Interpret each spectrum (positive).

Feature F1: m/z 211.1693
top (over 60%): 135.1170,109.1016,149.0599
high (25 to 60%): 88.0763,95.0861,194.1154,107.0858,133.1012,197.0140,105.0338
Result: Ion C13H23O2+, likely [M+H]+ of C13H22O2; structure open. RT = 3.0 min.
Fragment ions: m/z 95.0861 C7H11+; m/z 107.0858 C8H11+; m/z 109.1016 C8H13+; m/z 133.1012 C10H13+ loss of C3H10O2; m/z 135.1170 C10H15+ loss of C3H8O2

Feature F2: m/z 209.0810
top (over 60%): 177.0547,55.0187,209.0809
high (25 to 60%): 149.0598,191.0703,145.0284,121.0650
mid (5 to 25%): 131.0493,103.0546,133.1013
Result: [M+H]+ of C11H12O4: Sinapaldehyde, COc1cc(C=CC=O)cc(OC)c1O, or an isomer much like it. RT = 3.0 min.
Ranked candidates for C11H12O4 [M+H]+: Sinapaldehyde, COc1cc(C=CC=O)cc(OC)c1O 0.38; something else 0.62
Fragment ions: m/z 55.0187 C3H3O+; m/z 103.0546 C8H7+; m/z 121.0650 C8H9O+ loss of C3H4O3; m/z 131.0493 C9H7O+ loss of C2H6O3; m/z 145.0284 C9H5O2+ loss of C2H8O2; m/z 149.0598 C9H9O2+ loss of C2H4O2; m/z 177.0547 C10H9O3+ loss of CH4O; m/z 191.0703 C11H11O3+ loss of H2O; m/z 209.0809 C11H13O4+ (precursor)

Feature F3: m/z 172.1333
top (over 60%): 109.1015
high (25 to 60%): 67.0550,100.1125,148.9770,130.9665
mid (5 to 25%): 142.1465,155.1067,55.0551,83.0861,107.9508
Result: Ion formula C9H18NO2+; adduct and structure open. RT = 3.0 min.
Fragment ions: m/z 55.0551 C4H7+; m/z 67.0550 C5H7+; m/z 83.0861 C6H11+ loss of C3H7NO2; m/z 109.1015 C8H13+ loss of CH5NO2; m/z 155.1067 C9H15O2+ loss of NH3

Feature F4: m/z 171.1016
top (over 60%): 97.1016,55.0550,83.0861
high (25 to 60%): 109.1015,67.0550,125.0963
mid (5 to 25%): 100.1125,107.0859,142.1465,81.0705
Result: Ion C9H15O3+, likely [M+H]+ of C9H14O3; structure open. RT = 3.0 min.
Fragment ions: m/z 55.0550 C4H7+; m/z 67.0550 C5H7+; m/z 81.0705 C6H9+ loss of C3H6O3; m/z 83.0861 C6H11+ loss of C3H4O3; m/z 97.1016 C7H13+ loss of C2H2O3; m/z 107.0859 C8H11+ loss of CH2O2 + H2O; m/z 109.1015 C8H13+ loss of CH2O3; m/z 125.0963 C8H13O+ loss of CH2O2

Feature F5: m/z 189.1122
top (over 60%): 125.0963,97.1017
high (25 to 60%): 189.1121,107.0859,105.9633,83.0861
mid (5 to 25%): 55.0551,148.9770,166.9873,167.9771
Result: Ion C9H17O4+, likely [M+H]+ of C9H16O4; structure open. Class: Fatty Acyls. RT = 3.1 min.
Ranked candidates for C9H16O4 [M+H]+: Azelaic acid, O=C(O)CCCCCCCC(=O)O 0.49; 3-ethylheptanedioic acid, CCC(CCCC(=O)O)CC(=O)O 0.03; 3,4-dimethylheptanedioic acid, CC(CCC(=O)O)C(C)CC(=O)O 0.03; something else 0.45
Fragment ions: m/z 55.0551 C4H7+; m/z 83.0861 C6H11+; m/z 97.1017 C7H13+ loss of C2H4O4; m/z 107.0859 C8H11+ loss of CH6O4; m/z 125.0963 C8H13O+ loss of CH2O2 + H2O; m/z 189.1121 C9H17O4+ (precursor)

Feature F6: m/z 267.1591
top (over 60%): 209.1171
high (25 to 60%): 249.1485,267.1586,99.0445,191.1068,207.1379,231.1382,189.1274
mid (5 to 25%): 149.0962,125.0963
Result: Ion formula C15H23O4+; adduct and structure open. RT = 3.1 min.
Fragment ions: m/z 99.0445 C5H7O2+; m/z 125.0963 C8H13O+; m/z 149.0962 C10H13O+; m/z 189.1274 C13H17O+ loss of C2H6O3; m/z 191.1068 C12H15O2+ loss of C3H8O2; m/z 207.1379 C13H19O2+ loss of C2H4O2; m/z 209.1171 C12H17O3+ loss of C3H6O; m/z 231.1382 C15H19O2+ loss of 2 H2O; m/z 249.1485 C15H21O3+ loss of H2O; m/z 267.1586 C15H23O4+ (precursor)

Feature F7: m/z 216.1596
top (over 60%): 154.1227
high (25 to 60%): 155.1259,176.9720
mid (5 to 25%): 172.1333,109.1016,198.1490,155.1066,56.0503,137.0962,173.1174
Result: Ion formula C11H22NO3+; adduct and structure open. RT = 3.1 min.
Fragment ions: m/z 56.0503 C3H6N+; m/z 109.1016 C8H13+; m/z 137.0962 C9H13O+ loss of C2H9NO2; m/z 154.1227 C9H16NO+ loss of C2H6O2; m/z 155.1066 C9H15O2+ loss of C2H7NO; m/z 172.1333 C9H18NO2+ loss of C2H4O; m/z 173.1174 C9H17O3+ loss of C2H5N; m/z 198.1490 C11H20NO2+ loss of H2O

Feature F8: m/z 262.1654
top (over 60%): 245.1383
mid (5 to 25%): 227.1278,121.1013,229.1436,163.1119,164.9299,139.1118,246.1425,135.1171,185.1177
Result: Ion C12H24NO5+, likely [M+NH4]+ of C12H20O5; structure open. RT = 3.1 min.
Fragment ions: m/z 121.1013 C9H13+; m/z 135.1171 C10H15+; m/z 139.1118 C9H15O+; m/z 163.1119 C11H15O+ loss of CH9NO4; m/z 185.1177 C10H17O3+ loss of C2H7NO2; m/z 227.1278 C12H19O4+ loss of H2O + NH3; m/z 245.1383 C12H21O5+ loss of NH3

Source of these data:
Source: Homo sapiens
MS platform: Q Exactive
Study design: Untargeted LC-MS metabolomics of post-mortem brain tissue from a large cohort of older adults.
Material: brain tissue
Study: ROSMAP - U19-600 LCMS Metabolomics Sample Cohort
Keywords: brain
MassIVE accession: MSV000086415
